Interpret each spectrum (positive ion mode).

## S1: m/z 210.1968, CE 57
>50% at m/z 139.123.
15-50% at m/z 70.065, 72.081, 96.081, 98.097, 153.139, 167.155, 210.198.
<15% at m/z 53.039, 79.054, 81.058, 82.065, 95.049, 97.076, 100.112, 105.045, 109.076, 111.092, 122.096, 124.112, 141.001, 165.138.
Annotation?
Tentative composition C12H24N3+. Retention time: 1.6 min.
Fragment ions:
- m/z 53.039 C4H5+ loss of C8H19N3
- m/z 70.065 C4H8N+ loss of C8H16N2
- m/z 72.081 C4H10N+ loss of C8H14N2
- m/z 82.065 C5H8N+ loss of C7H16N2
- m/z 96.081 C6H10N+ loss of C6H14N2
- m/z 97.076 C5H9N2+ loss of C7H15N
- m/z 98.097 C6H12N+ loss of C6H12N2
- m/z 100.112 C6H14N+ loss of C6H10N2
- m/z 109.076 C6H9N2+ loss of C6H15N
- m/z 111.092 C6H11N2+ loss of C6H13N
- m/z 122.096 C8H12N+ loss of C4H12N2
- m/z 124.112 C8H14N+ loss of C4H10N2
- m/z 139.123 C8H15N2+ loss of C4H9N
- m/z 153.139 C9H17N2+ loss of C3H7N
- m/z 165.138 C10H17N2+ loss of C2H7N
- m/z 167.155 C10H19N2+ loss of C2H5N
- m/z 210.198 precursor

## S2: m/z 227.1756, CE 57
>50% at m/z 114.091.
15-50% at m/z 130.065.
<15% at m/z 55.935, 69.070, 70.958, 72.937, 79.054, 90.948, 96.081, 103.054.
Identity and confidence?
Composition C12H23N2O2+; not identified further. Retention time: 1.3 min.
Fragment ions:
- m/z 114.091 C6H12NO+ loss of C6H11NO

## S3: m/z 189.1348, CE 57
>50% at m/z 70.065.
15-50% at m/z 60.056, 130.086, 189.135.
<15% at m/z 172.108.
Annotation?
Formula C7H16N4O2, ion [M+H]+. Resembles Arginine methyl ester (N=C(N)NCCCC(N)C(=O)OC) but not peak for peak; possibly an isomer. Retention time: 7.9 min.
Fragment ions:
- m/z 70.065 C4H8N+ loss of C3H9N3O2
- m/z 130.086 C6H12NO2+ loss of CH5N3
- m/z 172.108 C7H14N3O2+ loss of NH3
- m/z 189.135 precursor

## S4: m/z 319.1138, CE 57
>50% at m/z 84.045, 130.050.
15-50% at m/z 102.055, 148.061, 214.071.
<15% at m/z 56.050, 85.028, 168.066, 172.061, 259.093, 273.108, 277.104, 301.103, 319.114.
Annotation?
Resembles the [M+H]+ spectrum of .gamma.-Glutamyl-L-glutamic Acid (NC(CCC(=O)NC(CCC(=O)O)C(=O)O)C(=O)O, m/z 277.1030); the precursor differs by +C2H2O. So [M+H]+ of C12H18N2O8. The link is tentative. Retention time: 8.4 min.
Fragment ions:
- m/z 56.050 C3H6N+
- m/z 84.045 C4H6NO+
- m/z 85.028 C4H5O2+
- m/z 102.055 C4H8NO2+
- m/z 130.050 C5H8NO3+ loss of C7H11NO5
- m/z 148.061 C5H10NO4+ loss of C7H9NO4
- m/z 168.066 C8H10NO3+ loss of C4H9NO5
- m/z 172.061 C7H10NO4+ loss of C5H9NO4
- m/z 214.071 C9H12NO5+ loss of C3H7NO3
- m/z 259.093 C10H15N2O6+ loss of C2H4O2
- m/z 277.104 C10H17N2O7+ loss of C2H2O
- m/z 301.103 C12H17N2O7+ loss of H2O
- m/z 319.114 precursor

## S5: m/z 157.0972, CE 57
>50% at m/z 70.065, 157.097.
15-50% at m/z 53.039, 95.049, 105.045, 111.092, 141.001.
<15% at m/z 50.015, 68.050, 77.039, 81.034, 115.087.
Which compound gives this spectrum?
C7H13N2O2+; most likely C7H12N2O2 as [M+H]+. No structure assigned. Retention time: 7.4 min.
Fragment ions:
- m/z 53.039 C4H5+ loss of C3H8N2O2
- m/z 70.065 C4H8N+ loss of C3H5NO2
- m/z 77.039 C6H5+ loss of CH8N2O2
- m/z 95.049 C6H7O+ loss of CH6N2O
- m/z 105.045 C6H5N2+ loss of CH8O2
- m/z 111.092 C6H11N2+ loss of CH2O2
- m/z 115.087 C5H11N2O+ loss of C2H2O
- m/z 157.097 precursor

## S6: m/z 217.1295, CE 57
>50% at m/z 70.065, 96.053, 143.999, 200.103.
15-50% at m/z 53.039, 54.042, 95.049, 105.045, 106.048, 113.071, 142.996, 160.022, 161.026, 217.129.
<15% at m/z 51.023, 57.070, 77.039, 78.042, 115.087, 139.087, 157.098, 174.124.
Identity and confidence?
C8H17N4O3+; most likely C8H16N4O3 as [M+H]+. No structure assigned. Likely class: Carboxylic acids and derivatives. Retention time: 8.3 min.
Fragment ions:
- m/z 51.023 C4H3+ loss of C4H14N4O3
- m/z 53.039 C4H5+ loss of C4H12N4O3
- m/z 57.070 C4H9+ loss of C4H8N4O3
- m/z 70.065 C4H8N+ loss of C4H9N3O3
- m/z 77.039 C6H5+ loss of C2H12N4O3
- m/z 95.049 C6H7O+ loss of C2H10N4O2
- m/z 105.045 C6H5N2+ loss of C2H12N2O3
- m/z 113.071 C5H9N2O+ loss of C3H8N2O2
- m/z 115.087 C5H11N2O+ loss of C3H6N2O2
- m/z 139.087 C7H11N2O+ loss of CH6N2O2
- m/z 157.098 C7H13N2O2+ loss of CH4N2O
- m/z 174.124 C7H16N3O2+ loss of HNCO
- m/z 200.103 C8H14N3O3+ loss of NH3
- m/z 217.129 precursor

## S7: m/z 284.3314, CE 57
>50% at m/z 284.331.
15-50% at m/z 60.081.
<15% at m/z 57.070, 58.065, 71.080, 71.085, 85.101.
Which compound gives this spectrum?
C19H42N+; most likely C19H42N as [M]+. No structure assigned. Retention time: 1.1 min.
Fragment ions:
- m/z 57.070 C4H9+
- m/z 58.065 C3H8N+
- m/z 60.081 C3H10N+
- m/z 71.085 C5H11+
- m/z 85.101 C6H13+ loss of C13H29N
- m/z 284.331 precursor
Possible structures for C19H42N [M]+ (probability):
- cetrimonium, CCCCCCCCCCCCCCCC[N+](C)(C)C: 18%
- something else: 82%

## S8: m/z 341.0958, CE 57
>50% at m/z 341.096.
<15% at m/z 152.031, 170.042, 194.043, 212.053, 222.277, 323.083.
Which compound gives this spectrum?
C12H18N2NaO8+; most likely C12H18N2O8 as [M+Na]+. No structure assigned. Likely class: Carboxylic acids and derivatives. Retention time: 8.4 min.
Fragment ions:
- m/z 152.031 C5H7NNaO3+ loss of C7H11NO5
- m/z 170.042 C5H9NNaO4+ loss of C7H9NO4
- m/z 194.043 C7H9NNaO4+ loss of C5H9NO4
- m/z 212.053 C7H11NNaO5+ loss of C5H7NO3
- m/z 341.096 precursor

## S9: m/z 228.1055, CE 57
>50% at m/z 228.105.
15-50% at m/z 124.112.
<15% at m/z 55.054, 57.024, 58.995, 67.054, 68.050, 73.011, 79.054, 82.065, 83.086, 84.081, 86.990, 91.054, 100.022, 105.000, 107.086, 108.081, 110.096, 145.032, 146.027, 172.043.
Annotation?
C11H18NO2S+; most likely C11H17NO2S as [M+H]+. No structure assigned. Likely class: Carboxylic acids and derivatives. Retention time: 5.5 min.
Fragment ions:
- m/z 55.054 C4H7+ loss of C7H11NO2S
- m/z 58.995 C2H3S+ loss of C9H15NO2
- m/z 67.054 C5H7+ loss of C6H11NO2S
- m/z 68.050 C4H6N+ loss of C7H12O2S
- m/z 73.011 C3H5S+ loss of C8H13NO2
- m/z 79.054 C6H7+ loss of C5H11NO2S
- m/z 82.065 C5H8N+ loss of C6H10O2S
- m/z 83.086 C6H11+ loss of C5H7NO2S
- m/z 84.081 C5H10N+ loss of C6H8O2S
- m/z 86.990 C3H3OS+ loss of C8H15NO
- m/z 91.054 C7H7+ loss of C4H11NO2S
- m/z 100.022 C4H6NS+ loss of C7H12O2
- m/z 105.000 C3H5O2S+ loss of C8H13N
- m/z 107.086 C8H11+ loss of C3H7NO2S
- m/z 108.081 C7H10N+ loss of C4H8O2S
- m/z 110.096 C7H12N+ loss of C4H6O2S
- m/z 124.112 C8H14N+ loss of C3H4O2S
- m/z 145.032 C6H9O2S+ loss of C5H9N
- m/z 146.027 C5H8NO2S+ loss of C6H10
- m/z 172.043 C7H10NO2S+ loss of C4H8
- m/z 228.105 precursor

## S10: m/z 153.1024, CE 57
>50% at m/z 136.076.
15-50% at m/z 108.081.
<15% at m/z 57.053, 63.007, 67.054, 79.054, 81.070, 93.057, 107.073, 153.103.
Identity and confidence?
Composition C8H13N2O+; not identified further. Retention time: 7.3 min.
Fragment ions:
- m/z 79.054 C6H7+ loss of C2H6N2O
- m/z 93.057 C6H7N+•
- m/z 108.081 C7H10N+ loss of CH3NO
- m/z 136.076 C8H10NO+ loss of NH3
- m/z 153.103 precursor

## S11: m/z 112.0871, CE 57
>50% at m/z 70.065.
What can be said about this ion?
Composition C5H10N3+; not identified further. Retention time: 5.7 min.
Fragment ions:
- m/z 70.065 C4H8N+ loss of CH2N2

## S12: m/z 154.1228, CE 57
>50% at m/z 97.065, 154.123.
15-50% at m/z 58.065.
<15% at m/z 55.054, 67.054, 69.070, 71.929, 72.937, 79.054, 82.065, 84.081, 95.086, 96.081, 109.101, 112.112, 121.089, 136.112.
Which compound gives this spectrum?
Composition C9H16NO+; not identified further. Retention time: 1.2 min.
Fragment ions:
- m/z 58.065 C3H8N+ loss of C6H8O
- m/z 67.054 C5H7+ loss of C4H9NO
- m/z 69.070 C5H9+ loss of C4H7NO
- m/z 79.054 C6H7+ loss of C3H9NO
- m/z 84.081 C5H10N+ loss of C4H6O
- m/z 95.086 C7H11+ loss of C2H5NO
- m/z 96.081 C6H10N+ loss of C3H6O
- m/z 97.065 C6H9O+ loss of C3H7N
- m/z 109.101 C8H13+ loss of CH3NO
- m/z 136.112 C9H14N+ loss of H2O
- m/z 154.123 precursor

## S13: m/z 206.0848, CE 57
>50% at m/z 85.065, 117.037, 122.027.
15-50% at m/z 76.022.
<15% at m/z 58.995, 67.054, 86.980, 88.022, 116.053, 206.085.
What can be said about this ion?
Composition C8H16NO3S+; not identified further. Retention time: 6.7 min.
Fragment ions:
- m/z 58.995 C2H3S+ loss of C6H13NO3
- m/z 67.054 C5H7+ loss of C3H9NO3S
- m/z 76.022 C2H6NS+ loss of C6H10O3
- m/z 85.065 C5H9O+ loss of C3H7NO2S
- m/z 88.022 C3H6NS+ loss of C5H10O3
- m/z 116.053 C5H10NS+ loss of C3H6O3
- m/z 117.037 C5H9OS+ loss of C3H7NO2
- m/z 122.027 C3H8NO2S+ loss of C5H8O
- m/z 206.085 precursor

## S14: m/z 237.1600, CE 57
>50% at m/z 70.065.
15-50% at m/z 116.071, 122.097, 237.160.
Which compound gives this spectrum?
Composition C13H21N2O2+; not identified further. Retention time: 8.7 min.
Fragment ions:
- m/z 70.065 C4H8N+ loss of C9H13NO2
- m/z 116.071 C5H10NO2+ loss of C8H11N
- m/z 122.097 C8H12N+ loss of C5H9NO2
- m/z 237.160 precursor

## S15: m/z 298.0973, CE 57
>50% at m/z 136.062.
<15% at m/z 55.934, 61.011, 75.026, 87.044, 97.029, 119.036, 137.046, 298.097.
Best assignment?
Level 2: 5'-methylthioadenosine | C11H15N5O3S | [M+H]+ | CSCC1OC(n2cnc3c(N)ncnc32)C(O)C1O. Class: Nucleosides, nucleotides, and analogues > 5-deoxyribonucleosides. Retention time: 2.5 min.
Fragment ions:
- m/z 61.011 C2H5S+
- m/z 75.026 C3H7S+
- m/z 97.029 C5H5O2+
- m/z 119.036 C5H3N4+ loss of C6H13NO3S
- m/z 136.062 C5H6N5+ protonated adenine
- m/z 137.046 C5H5N4O+ loss of C6H11NO2S
- m/z 298.097 precursor

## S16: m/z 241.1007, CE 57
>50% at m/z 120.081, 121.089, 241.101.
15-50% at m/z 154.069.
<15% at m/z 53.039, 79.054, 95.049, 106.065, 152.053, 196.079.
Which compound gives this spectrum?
C11H17N2O2S+; most likely C11H16N2O2S as [M+H]+. No structure assigned. Likely class: Carboxylic acids and derivatives. Retention time: 8.2 min.
Fragment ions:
- m/z 79.054 C6H7+ loss of C5H10N2O2S
- m/z 95.049 C6H7O+ loss of C5H10N2OS
- m/z 106.065 C7H8N+ loss of C4H9NO2S
- m/z 120.081 C8H10N+ loss of C3H7NO2S
- m/z 121.089 C8H11N+•
- m/z 154.069 C8H12NS+ loss of C3H5NO2
- m/z 241.101 precursor

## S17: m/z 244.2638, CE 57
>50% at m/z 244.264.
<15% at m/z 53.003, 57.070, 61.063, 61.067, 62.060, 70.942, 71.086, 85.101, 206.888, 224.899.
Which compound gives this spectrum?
Composition C15H34NO+; not identified further. Retention time: 2.6 min.
Fragment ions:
- m/z 57.070 C4H9+ loss of C11H25NO
- m/z 62.060 C2H8NO+ loss of C13H26
- m/z 71.086 C5H11+ loss of C10H23NO
- m/z 85.101 C6H13+ loss of C9H21NO
- m/z 244.264 precursor

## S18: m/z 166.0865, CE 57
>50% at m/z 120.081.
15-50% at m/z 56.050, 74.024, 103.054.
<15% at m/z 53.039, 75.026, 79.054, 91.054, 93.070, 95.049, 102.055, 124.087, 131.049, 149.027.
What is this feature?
Composition C9H12NO2+; not identified further. Likely class: Carboxylic acids and derivatives. Retention time: 8.5 min.
Fragment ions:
- m/z 56.050 C3H6N+ loss of C6H6O2
- m/z 74.024 C2H4NO2+ loss of C7H8
- m/z 91.054 C7H7+ loss of C2H5NO2
- m/z 95.049 C6H7O+ loss of C3H5NO
- m/z 102.055 C4H8NO2+ loss of C5H4
- m/z 103.054 C8H7+ loss of CH5NO2
- m/z 120.081 C8H10N+ loss of CH2O2

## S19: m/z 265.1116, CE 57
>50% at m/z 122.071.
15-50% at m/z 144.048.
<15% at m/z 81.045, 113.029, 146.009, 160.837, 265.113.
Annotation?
Composition C12H17N4OS+; not identified further. Likely class: Diazines. Retention time: 6.8 min.
Fragment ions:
- m/z 81.045 C4H5N2+ loss of C8H12N2OS
- m/z 122.071 C6H8N3+ loss of C6H9NOS
- m/z 144.048 C6H10NOS+ loss of C6H7N3
- m/z 265.113 precursor

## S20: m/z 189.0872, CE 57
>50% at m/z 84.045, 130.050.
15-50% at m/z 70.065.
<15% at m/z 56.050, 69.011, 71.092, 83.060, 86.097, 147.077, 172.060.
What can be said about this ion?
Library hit: Aceglutamide; C7H12N2O4; [M+H]+; CC(=O)NC(CCC(N)=O)C(=O)O. Compound class: Carboxylic acids and derivatives. Retention time: 7.7 min.
Fragment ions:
- m/z 83.060 C4H7N2+ loss of C3H6O4
- m/z 84.045 C4H6NO+ loss of C3H7NO3
- m/z 130.050 C5H8NO3+ loss of C2H5NO
- m/z 147.077 C5H11N2O3+ loss of C2H2O
- m/z 172.060 C7H10NO4+ loss of NH3

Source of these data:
Organism listed for the study: Eggerthella lenta
Acquired on: Thermo Q Exactive HF hybrid Orbitrap
This injection: arg group: R; strain: 2243; chromatography: HILIC; ACQUITY UPLC BEH Amide (150 x 2.1mm,1.7um); material: Bacterial culture supernatant; time point: TP4
Dataset: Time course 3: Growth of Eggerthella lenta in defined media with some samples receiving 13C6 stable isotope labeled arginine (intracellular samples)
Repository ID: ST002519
